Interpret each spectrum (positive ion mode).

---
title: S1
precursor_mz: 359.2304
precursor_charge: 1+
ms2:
  83.0606: 4  # C4H7N2+
  84.0445: 4  # C4H6NO+
  86.0966: 100  # C5H12N+
  118.0863: 21  # C5H12NO2+
  129.0659: 9  # C5H9N2O2+
  129.1023: 25  # C6H13N2O+
  143.1180: 12  # C7H15N2O+
  157.0974: 12  # C7H13N2O2+
  157.1335: 5  # C8H17N2O+
  171.1131: 14  # C8H15N2O2+
  189.1235: 13  # C8H17N2O3+
  196.1446: 23  # C10H18N3O+
  197.1286: 28  # C10H17N2O2+
  203.1393: 21  # C9H19N2O3+
  214.1552: 10  # C10H20N3O2+
  224.1397: 7  # C11H18N3O2+
  225.1598: 5  # C12H21N2O2+
  242.1503: 4  # C11H20N3O3+
  270.1812: 8  # C13H24N3O3+ loss of C3H7NO2
  341.1732: 5
  341.2193: 12  # C16H29N4O4+ loss of H2O
Assignment: Likely formula C16H30N4O5 ([M+H]+, ion C16H31N4O5+). Confidence 0.96. It comes off at 1.6 min.

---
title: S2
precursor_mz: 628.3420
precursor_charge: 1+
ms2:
  86.0602: 24  # C4H8NO+
  87.0792: 3
  112.0870: 15  # C5H10N3+
  113.0710: 6  # C5H9N2O+
  114.0550: 5  # C5H8NO2+
  114.1026: 1  # C5H12N3+
  115.0866: 8  # C5H11N2O+
  116.0706: 2  # C5H10NO2+
  131.0815: 5  # C5H11N2O2+
  138.0662: 1  # C6H8N3O+
  158.0925: 7  # C6H12N3O2+
  165.1023: 2  # C9H13N2O+
  175.1190: 11  # C6H15N4O2+
  183.1128: 1  # C9H15N2O2+
  193.0973: 2
  201.1233: 8  # C9H17N2O3+
  211.1081: 1
  226.1187: 4
  229.1184: 12
  298.1503: 1  # C12H20N5O4+
  305.1600: 2  # C15H21N4O3+
  341.2302: 1
  357.2247: 6
  365.1936: 1
  385.2195: 20
  400.2308: 2
  403.2301: 11
  610.3311: 6  # C32H42F2N7O3+ loss of H2O
  628.3418: 100  # precursor
Assignment: C32H44F2N7O4+ fits the precursor and fragments; [M+H]+ of C32H43F2N7O4. Structure not assigned. It comes off at 1.7 min.

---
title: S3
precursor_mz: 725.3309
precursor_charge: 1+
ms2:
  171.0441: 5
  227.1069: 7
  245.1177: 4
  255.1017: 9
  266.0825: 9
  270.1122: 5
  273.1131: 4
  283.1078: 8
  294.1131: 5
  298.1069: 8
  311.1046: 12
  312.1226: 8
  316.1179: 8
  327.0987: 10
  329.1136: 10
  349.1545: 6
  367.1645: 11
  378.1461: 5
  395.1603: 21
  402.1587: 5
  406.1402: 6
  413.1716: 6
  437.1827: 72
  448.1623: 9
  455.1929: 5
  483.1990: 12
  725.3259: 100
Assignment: No confident match or formula. It comes off at 1.7 min.

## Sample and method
Organism or sample type: Amycolatopsis
Acquired on: Q-Exactive
Study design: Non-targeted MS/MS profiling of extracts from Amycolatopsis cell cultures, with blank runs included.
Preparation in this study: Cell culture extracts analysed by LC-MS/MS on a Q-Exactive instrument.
Material: cell culture extract
Method: Q-Exactive LC-MS/MS
Project: Amycolatopsis Extracts
Tags: Amycolatopsis, LC-MS/MS, extracts
